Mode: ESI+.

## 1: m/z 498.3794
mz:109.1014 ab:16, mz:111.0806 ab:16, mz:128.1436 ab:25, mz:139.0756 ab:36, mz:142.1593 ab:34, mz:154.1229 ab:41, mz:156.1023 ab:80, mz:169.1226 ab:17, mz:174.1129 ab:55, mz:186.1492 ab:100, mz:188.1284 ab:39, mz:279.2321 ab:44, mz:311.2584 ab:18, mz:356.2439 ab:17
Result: Ion formula C28H52NO6+; adduct and structure open. Likely class: Fatty Acyls. (p = 0.99). Eluted at 10.7 min.
Peaks:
- 356.2439 C19H34NO5+
- 311.2584 C19H35O3+
- 279.2321 C18H31O2+
- 188.1284 C9H18NO3+
- 186.1492 C10H20NO2+
- 174.1129 C8H16NO3+
- 169.1226 C10H17O2+
- 156.1023 C8H14NO2+
- 154.1229 C9H16NO+
- 142.1593 C9H20N+
- 139.0756 C8H11O2+
- 128.1436 C8H18N+
- 111.0806 C7H11O+
- 109.1014 C8H13+

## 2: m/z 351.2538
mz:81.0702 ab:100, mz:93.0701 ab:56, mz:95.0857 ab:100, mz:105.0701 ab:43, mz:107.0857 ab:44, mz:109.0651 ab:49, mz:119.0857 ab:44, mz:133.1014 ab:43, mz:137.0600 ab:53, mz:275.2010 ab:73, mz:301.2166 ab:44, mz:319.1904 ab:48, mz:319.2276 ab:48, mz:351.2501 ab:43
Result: Ion formula C21H35O4+; adduct and structure open. (p = 1.00). Eluted at 10.8 min.
Peaks:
- 351.2501 C21H35O4+ (precursor)
- 319.2276 C20H31O3+ (CH4O lost)
- 301.2166 C20H29O2+ (CH6O2 lost)
- 275.2010 C18H27O2+ (C3H8O2 lost)
- 137.0600 C8H9O2+
- 133.1014 C10H13+
- 119.0857 C9H11+
- 109.0651 C7H9O+
- 107.0857 C8H11+
- 105.0701 C8H9+
- 95.0857 C7H11+
- 93.0701 C7H9+
- 81.0702 C6H9+

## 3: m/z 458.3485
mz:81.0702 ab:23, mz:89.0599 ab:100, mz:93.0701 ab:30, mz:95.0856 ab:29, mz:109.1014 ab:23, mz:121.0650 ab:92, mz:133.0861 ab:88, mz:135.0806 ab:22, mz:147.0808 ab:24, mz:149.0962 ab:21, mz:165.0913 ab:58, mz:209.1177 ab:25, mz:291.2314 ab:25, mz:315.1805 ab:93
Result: Ion formula C25H48NO6+; adduct and structure open. (p = 0.99). Eluted at 10.8 min.
Peaks:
- 315.1805 C16H27O6+
- 209.1177 C12H17O3+
- 165.0913 C10H13O2+
- 149.0962 C10H13O+
- 147.0808 C10H11O+
- 135.0806 C9H11O+
- 121.0650 C8H9O+
- 109.1014 C8H13+
- 95.0856 C7H11+
- 93.0701 C7H9+
- 81.0702 C6H9+

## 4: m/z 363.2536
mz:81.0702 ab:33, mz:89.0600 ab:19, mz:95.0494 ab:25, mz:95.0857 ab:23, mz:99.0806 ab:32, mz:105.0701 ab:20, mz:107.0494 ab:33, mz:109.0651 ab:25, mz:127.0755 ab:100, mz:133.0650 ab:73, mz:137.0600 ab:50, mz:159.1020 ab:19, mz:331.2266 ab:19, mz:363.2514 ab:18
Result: Ion formula C22H35O4+; adduct and structure open. (p = 0.99). Eluted at 10.9 min.
Peaks:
- 363.2514 C22H35O4+ (precursor)
- 331.2266 C21H31O3+ (CH4O lost)
- 159.1020 C8H15O3+
- 137.0600 C8H9O2+
- 133.0650 C9H9O+
- 127.0755 C7H11O2+
- 109.0651 C7H9O+
- 107.0494 C7H7O+
- 105.0701 C8H9+
- 99.0806 C6H11O+
- 95.0857 C7H11+
- 95.0494 C6H7O+
- 81.0702 C6H9+

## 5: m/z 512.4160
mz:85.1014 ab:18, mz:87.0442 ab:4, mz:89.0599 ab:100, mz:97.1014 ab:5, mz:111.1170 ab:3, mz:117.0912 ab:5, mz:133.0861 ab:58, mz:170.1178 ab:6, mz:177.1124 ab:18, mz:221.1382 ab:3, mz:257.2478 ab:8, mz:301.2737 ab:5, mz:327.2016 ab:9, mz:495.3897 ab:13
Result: Ion formula C26H58NO8+; adduct and structure open. (p = 0.99). Eluted at 10.9 min.
Peaks:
- 495.3897 C26H55O8+ (NH3 lost)
- 327.2016 C14H31O8+
- 257.2478 C16H33O2+
- 177.1124 C8H17O4+
- 170.1178 C9H16NO2+
- 133.0861 C6H13O3+
- 117.0912 C6H13O2+
- 97.1014 C7H13+
- 89.0599 C4H9O2+
- 87.0442 C4H7O2+
- 85.1014 C6H13+

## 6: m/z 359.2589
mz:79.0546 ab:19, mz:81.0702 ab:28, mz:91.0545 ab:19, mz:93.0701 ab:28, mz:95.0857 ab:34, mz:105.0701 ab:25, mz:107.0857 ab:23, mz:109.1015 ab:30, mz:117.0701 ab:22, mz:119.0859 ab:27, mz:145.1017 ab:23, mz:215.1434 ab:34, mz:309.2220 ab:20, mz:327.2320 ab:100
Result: Ion formula C23H35O3+; adduct and structure open. (p = 0.95). Eluted at 11.0 min.
Peaks:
- 327.2320 C22H31O2+ (CH4O lost)
- 309.2220 C22H29O+ (CH6O2 lost)
- 215.1434 C15H19O+
- 145.1017 C11H13+
- 119.0859 C9H11+
- 117.0701 C9H9+
- 109.1015 C8H13+
- 107.0857 C8H11+
- 105.0701 C8H9+
- 95.0857 C7H11+
- 93.0701 C7H9+
- 91.0545 C7H7+
- 81.0702 C6H9+
- 79.0546 C6H7+

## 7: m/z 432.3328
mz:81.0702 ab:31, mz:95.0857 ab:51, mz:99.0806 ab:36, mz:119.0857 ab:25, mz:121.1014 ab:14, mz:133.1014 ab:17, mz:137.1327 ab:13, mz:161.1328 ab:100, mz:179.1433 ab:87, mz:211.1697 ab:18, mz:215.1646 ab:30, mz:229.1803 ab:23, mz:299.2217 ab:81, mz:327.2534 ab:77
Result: C23H46NO6+; most likely C23H42O6 as [M+NH4]+. No structure assigned. (p = 0.96). Eluted at 11.1 min.
Peaks:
- 327.2534 C19H35O4+
- 299.2217 C17H31O4+
- 229.1803 C13H25O3+
- 215.1646 C12H23O3+
- 211.1697 C13H23O2+
- 179.1433 C12H19O+
- 161.1328 C12H17+
- 137.1327 C10H17+
- 133.1014 C10H13+
- 121.1014 C9H13+
- 119.0857 C9H11+
- 99.0806 C6H11O+
- 95.0857 C7H11+
- 81.0702 C6H9+

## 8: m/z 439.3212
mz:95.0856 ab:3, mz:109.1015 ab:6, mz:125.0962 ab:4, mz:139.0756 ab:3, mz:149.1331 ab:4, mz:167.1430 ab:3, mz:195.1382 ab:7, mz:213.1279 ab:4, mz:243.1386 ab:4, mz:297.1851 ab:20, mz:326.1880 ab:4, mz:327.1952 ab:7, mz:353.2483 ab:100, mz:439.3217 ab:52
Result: Ion formula C29H43O3+; adduct and structure open. (p = 0.97). Eluted at 11.2 min.
Peaks:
- 439.3217 C29H43O3+ (precursor)
- 353.2483 C24H33O2+ (C5H10O lost)
- 327.1952 C21H27O3+
- 297.1851 C20H25O2+
- 195.1382 C12H19O2+
- 109.1015 C8H13+

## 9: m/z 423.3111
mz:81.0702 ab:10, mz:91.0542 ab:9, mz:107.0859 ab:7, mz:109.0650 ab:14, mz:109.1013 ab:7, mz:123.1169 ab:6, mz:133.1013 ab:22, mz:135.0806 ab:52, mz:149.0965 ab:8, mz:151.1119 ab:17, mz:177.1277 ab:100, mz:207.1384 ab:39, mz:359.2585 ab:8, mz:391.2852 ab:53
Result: Ion formula C25H43O5+; adduct and structure open. (p = 0.97). Eluted at 11.2 min.
Peaks:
- 391.2852 C24H39O4+ (CH4O lost)
- 359.2585 C23H35O3+ (C2H8O2 lost)
- 207.1384 C13H19O2+
- 177.1277 C12H17O+
- 151.1119 C10H15O+
- 149.0965 C10H13O+
- 135.0806 C9H11O+
- 133.1013 C10H13+
- 123.1169 C9H15+
- 109.1013 C8H13+
- 109.0650 C7H9O+
- 107.0859 C8H11+
- 91.0542 C7H7+
- 81.0702 C6H9+

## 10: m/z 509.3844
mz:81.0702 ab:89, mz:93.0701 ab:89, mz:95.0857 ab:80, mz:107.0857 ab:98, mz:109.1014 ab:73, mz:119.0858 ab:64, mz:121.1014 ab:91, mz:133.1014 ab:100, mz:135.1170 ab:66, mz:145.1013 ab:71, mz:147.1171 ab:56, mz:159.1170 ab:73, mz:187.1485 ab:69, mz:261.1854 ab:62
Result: C30H53O6+; most likely C30H52O6 as [M+H]+. No structure assigned. (p = 0.87). Eluted at 11.2 min.
Peaks:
- 261.1854 C17H25O2+
- 187.1485 C14H19+
- 159.1170 C12H15+
- 147.1171 C11H15+
- 145.1013 C11H13+
- 135.1170 C10H15+
- 133.1014 C10H13+
- 121.1014 C9H13+
- 119.0858 C9H11+
- 109.1014 C8H13+
- 107.0857 C8H11+
- 95.0857 C7H11+
- 93.0701 C7H9+
- 81.0702 C6H9+

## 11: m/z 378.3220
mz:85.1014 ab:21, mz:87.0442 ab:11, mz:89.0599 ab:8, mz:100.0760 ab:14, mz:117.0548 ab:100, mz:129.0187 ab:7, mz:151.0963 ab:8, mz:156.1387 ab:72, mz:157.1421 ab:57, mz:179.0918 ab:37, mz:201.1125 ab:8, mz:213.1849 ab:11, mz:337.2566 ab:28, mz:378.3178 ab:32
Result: Ion formula C20H44NO5+; adduct and structure open. Likely class: Carboxylic acids and derivatives. (p = 0.95). Eluted at 11.2 min.
Peaks:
- 378.3178 C20H44NO5+ (precursor)
- 201.1125 C10H17O4+
- 179.0918 C7H15O5+
- 156.1387 C9H18NO+
- 151.0963 C6H15O4+
- 117.0548 C5H9O3+
- 87.0442 C4H7O2+
- 85.1014 C6H13+

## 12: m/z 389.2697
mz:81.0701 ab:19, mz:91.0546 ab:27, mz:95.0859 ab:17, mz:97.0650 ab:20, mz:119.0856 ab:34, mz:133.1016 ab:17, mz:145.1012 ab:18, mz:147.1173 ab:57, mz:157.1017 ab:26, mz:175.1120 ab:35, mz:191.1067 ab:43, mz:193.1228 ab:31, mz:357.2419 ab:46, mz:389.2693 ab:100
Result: Ion formula C24H37O4+; adduct and structure open. (p = 0.96). Eluted at 11.2 min.
Peaks:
- 389.2693 C24H37O4+ (precursor)
- 357.2419 C23H33O3+ (CH4O lost)
- 193.1228 C12H17O2+
- 191.1067 C12H15O2+
- 175.1120 C12H15O+
- 157.1017 C12H13+
- 147.1173 C11H15+
- 145.1012 C11H13+
- 133.1016 C10H13+
- 119.0856 C9H11+
- 97.0650 C6H9O+
- 95.0859 C7H11+
- 91.0546 C7H7+
- 81.0701 C6H9+

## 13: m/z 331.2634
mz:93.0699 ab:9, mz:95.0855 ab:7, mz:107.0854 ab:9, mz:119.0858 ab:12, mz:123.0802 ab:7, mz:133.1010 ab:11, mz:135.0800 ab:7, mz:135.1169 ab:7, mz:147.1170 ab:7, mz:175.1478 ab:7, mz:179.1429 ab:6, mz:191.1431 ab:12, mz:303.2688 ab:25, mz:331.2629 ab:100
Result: Ion formula C22H35O2+; adduct and structure open. (p = 1.00). Eluted at 11.3 min.
Peaks:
- 331.2629 C22H35O2+ (precursor)
- 303.2688 C21H35O+ (CO lost)
- 191.1431 C13H19O+
- 179.1429 C12H19O+
- 175.1478 C13H19+
- 147.1170 C11H15+
- 135.1169 C10H15+
- 135.0800 C9H11O+
- 133.1010 C10H13+
- 123.0802 C8H11O+
- 119.0858 C9H11+
- 107.0854 C8H11+
- 95.0855 C7H11+
- 93.0699 C7H9+

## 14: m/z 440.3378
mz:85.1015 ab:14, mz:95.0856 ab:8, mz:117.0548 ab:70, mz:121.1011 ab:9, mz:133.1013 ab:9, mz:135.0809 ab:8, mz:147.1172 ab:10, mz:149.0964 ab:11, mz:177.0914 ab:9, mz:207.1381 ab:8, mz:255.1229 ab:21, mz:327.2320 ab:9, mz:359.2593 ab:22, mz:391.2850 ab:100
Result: Tentative composition C25H46NO5+. (p = 0.82). Eluted at 11.4 min.
Peaks:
- 391.2850 C24H39O4+ (CH7NO lost)
- 359.2593 C23H35O3+ (C2H11NO2 lost)
- 327.2320 C22H31O2+
- 255.1229 C13H19O5+
- 207.1381 C13H19O2+
- 177.0914 C11H13O2+
- 149.0964 C10H13O+
- 147.1172 C11H15+
- 135.0809 C9H11O+
- 133.1013 C10H13+
- 121.1011 C9H13+
- 117.0548 C5H9O3+
- 95.0856 C7H11+
- 85.1015 C6H13+

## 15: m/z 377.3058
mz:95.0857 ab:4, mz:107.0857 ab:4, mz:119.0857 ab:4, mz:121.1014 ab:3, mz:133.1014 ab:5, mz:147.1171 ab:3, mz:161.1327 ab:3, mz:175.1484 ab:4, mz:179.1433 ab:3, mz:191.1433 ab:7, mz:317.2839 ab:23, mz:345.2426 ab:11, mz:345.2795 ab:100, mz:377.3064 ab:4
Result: Ion formula C24H41O3+; adduct and structure open. (p = 0.99). Eluted at 11.5 min.
Peaks:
- 377.3064 C24H41O3+ (precursor)
- 345.2795 C23H37O2+ (CH4O lost)
- 317.2839 C22H37O+ (C2H4O2 lost)
- 191.1433 C13H19O+
- 175.1484 C13H19+
- 133.1014 C10H13+
- 119.0857 C9H11+
- 107.0857 C8H11+

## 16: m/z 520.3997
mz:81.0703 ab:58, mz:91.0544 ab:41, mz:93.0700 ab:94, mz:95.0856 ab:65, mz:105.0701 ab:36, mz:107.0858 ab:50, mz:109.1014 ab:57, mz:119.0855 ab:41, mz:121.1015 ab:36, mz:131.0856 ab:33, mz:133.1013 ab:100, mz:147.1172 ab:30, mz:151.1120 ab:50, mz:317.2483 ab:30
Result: Ion formula C31H54NO5+; adduct and structure open. (p = 1.00). Eluted at 11.5 min.
Peaks:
- 317.2483 C21H33O2+
- 151.1120 C10H15O+
- 147.1172 C11H15+
- 133.1013 C10H13+
- 131.0856 C10H11+
- 121.1015 C9H13+
- 119.0855 C9H11+
- 109.1014 C8H13+
- 107.0858 C8H11+
- 105.0701 C8H9+
- 95.0856 C7H11+
- 93.0700 C7H9+
- 91.0544 C7H7+
- 81.0703 C6H9+

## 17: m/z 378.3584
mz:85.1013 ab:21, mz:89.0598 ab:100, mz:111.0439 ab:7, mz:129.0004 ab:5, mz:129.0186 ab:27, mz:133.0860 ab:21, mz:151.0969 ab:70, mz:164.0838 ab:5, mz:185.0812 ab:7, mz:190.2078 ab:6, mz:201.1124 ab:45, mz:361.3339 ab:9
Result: C21H48NO4+; most likely C21H44O4 as [M+NH4]+. No structure assigned. (p = 0.93). Eluted at 11.6 min.
Chance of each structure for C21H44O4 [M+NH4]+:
- 2-[2-(2-pentadecoxyethoxy)ethoxy]ethanol, CCCCCCCCCCCCCCCOCCOCCOCCO (0.46)
- other (0.54)
Peaks:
- 151.0969 C6H15O4+
- 85.1013 C6H13+

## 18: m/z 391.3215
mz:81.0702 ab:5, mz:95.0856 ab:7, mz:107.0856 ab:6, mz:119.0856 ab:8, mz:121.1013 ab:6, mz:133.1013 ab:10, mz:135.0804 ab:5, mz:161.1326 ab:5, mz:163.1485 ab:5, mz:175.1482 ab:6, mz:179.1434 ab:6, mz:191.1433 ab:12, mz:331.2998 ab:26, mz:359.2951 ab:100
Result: Ion formula C25H43O3+; adduct and structure open. (p = 0.96). Eluted at 11.7 min.
Peaks:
- 359.2951 C24H39O2+ (CH4O lost)
- 331.2998 C23H39O+ (C2H4O2 lost)
- 191.1433 C13H19O+
- 179.1434 C12H19O+
- 175.1482 C13H19+
- 163.1485 C12H19+
- 161.1326 C12H17+
- 135.0804 C9H11O+
- 133.1013 C10H13+
- 121.1013 C9H13+
- 119.0856 C9H11+
- 107.0856 C8H11+
- 95.0856 C7H11+
- 81.0702 C6H9+

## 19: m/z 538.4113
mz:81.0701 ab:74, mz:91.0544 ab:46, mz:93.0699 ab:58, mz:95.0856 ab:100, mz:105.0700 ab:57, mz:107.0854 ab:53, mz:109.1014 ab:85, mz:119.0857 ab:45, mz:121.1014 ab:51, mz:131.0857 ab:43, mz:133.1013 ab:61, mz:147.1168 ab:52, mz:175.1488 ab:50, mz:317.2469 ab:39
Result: Ion formula C31H56NO6+; adduct and structure open. (p = 0.98). Eluted at 11.8 min.
Peaks:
- 317.2469 C21H33O2+
- 175.1488 C13H19+
- 147.1168 C11H15+
- 133.1013 C10H13+
- 131.0857 C10H11+
- 121.1014 C9H13+
- 119.0857 C9H11+
- 109.1014 C8H13+
- 107.0854 C8H11+
- 105.0700 C8H9+
- 95.0856 C7H11+
- 93.0699 C7H9+
- 91.0544 C7H7+
- 81.0701 C6H9+

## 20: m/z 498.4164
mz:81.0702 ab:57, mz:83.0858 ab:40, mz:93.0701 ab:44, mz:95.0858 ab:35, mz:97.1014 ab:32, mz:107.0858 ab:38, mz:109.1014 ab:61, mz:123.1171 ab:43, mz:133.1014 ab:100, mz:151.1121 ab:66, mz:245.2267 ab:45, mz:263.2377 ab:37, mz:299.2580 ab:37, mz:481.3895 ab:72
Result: C29H56NO5+; most likely C29H52O5 as [M+NH4]+. No structure assigned. (p = 0.99). Eluted at 11.9 min.
Peaks:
- 481.3895 C29H53O5+ (NH3 lost)
- 299.2580 C18H35O3+
- 263.2377 C18H31O+
- 245.2267 C18H29+
- 151.1121 C10H15O+
- 133.1014 C10H13+
- 123.1171 C9H15+
- 109.1014 C8H13+
- 107.0858 C8H11+
- 97.1014 C7H13+
- 95.0858 C7H11+
- 93.0701 C7H9+
- 83.0858 C6H11+
- 81.0702 C6H9+

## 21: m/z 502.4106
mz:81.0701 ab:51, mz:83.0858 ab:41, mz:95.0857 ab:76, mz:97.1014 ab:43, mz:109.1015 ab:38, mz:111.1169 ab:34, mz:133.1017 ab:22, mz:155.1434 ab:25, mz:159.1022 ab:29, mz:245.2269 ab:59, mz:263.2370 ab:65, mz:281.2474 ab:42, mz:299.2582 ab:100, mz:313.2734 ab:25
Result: C28H56NO6+; most likely C28H52O6 as [M+NH4]+. No structure assigned. (p = 0.94). Eluted at 12.1 min.
Peaks:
- 313.2734 C19H37O3+
- 299.2582 C18H35O3+
- 281.2474 C18H33O2+
- 263.2370 C18H31O+
- 245.2269 C18H29+
- 159.1022 C8H15O3+
- 155.1434 C10H19O+
- 133.1017 C10H13+
- 111.1169 C8H15+
- 109.1015 C8H13+
- 97.1014 C7H13+
- 95.0857 C7H11+
- 83.0858 C6H11+
- 81.0701 C6H9+

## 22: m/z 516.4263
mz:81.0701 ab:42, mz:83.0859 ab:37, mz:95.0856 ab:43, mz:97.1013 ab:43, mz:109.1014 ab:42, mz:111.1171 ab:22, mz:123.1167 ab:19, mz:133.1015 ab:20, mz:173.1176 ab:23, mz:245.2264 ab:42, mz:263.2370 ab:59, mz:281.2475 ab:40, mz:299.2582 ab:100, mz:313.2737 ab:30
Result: C29H58NO6+; most likely C29H54O6 as [M+NH4]+. No structure assigned. (p = 0.97). Eluted at 12.4 min.
Peaks:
- 313.2737 C19H37O3+
- 299.2582 C18H35O3+
- 281.2475 C18H33O2+
- 263.2370 C18H31O+
- 245.2264 C18H29+
- 173.1176 C9H17O3+
- 133.1015 C10H13+
- 123.1167 C9H15+
- 111.1171 C8H15+
- 109.1014 C8H13+
- 97.1013 C7H13+
- 95.0856 C7H11+
- 83.0859 C6H11+
- 81.0701 C6H9+

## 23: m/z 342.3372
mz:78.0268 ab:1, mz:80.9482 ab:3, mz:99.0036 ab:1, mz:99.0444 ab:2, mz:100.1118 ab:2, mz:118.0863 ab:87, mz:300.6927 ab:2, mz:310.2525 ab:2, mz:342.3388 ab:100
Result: Ion formula C21H44NO2+; adduct and structure open. (p = 0.99). Eluted at 12.5 min.
Peaks:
- 342.3388 C21H44NO2+ (precursor)
- 118.0863 C5H12NO2+

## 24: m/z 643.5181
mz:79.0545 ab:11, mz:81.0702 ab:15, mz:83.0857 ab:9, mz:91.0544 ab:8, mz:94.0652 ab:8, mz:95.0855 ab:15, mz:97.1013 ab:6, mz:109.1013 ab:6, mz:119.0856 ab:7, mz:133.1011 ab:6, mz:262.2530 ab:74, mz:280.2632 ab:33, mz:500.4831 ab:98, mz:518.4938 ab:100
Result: C36H72N2O5P+; most likely C36H71N2O5P as [M+H]+. No structure assigned. (p = 0.72). Eluted at 13.1 min.
Chance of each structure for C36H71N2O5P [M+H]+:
- CCCCCCCCCC=CCCC=CC(O)C(COP(=O)(O)CCN)NC(=O)CCCCCCCCCCCCCCC (0.34)
- other (0.66)
Peaks:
- 518.4938 C34H64NO2+
- 500.4831 C34H62NO+
- 280.2632 C18H34NO+
- 262.2530 C18H32N+
- 133.1011 C10H13+
- 119.0856 C9H11+
- 109.1013 C8H13+
- 97.1013 C7H13+
- 95.0855 C7H11+
- 94.0652 C6H8N+
- 91.0544 C7H7+
- 83.0857 C6H11+
- 81.0702 C6H9+
- 79.0545 C6H7+

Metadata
Source given for the study: environmental samples
Instrument: Q Exactive
Extract: solid-phase extraction (PPL)
Material: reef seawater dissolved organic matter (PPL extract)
Setting: coral reef, Moorea
Dataset: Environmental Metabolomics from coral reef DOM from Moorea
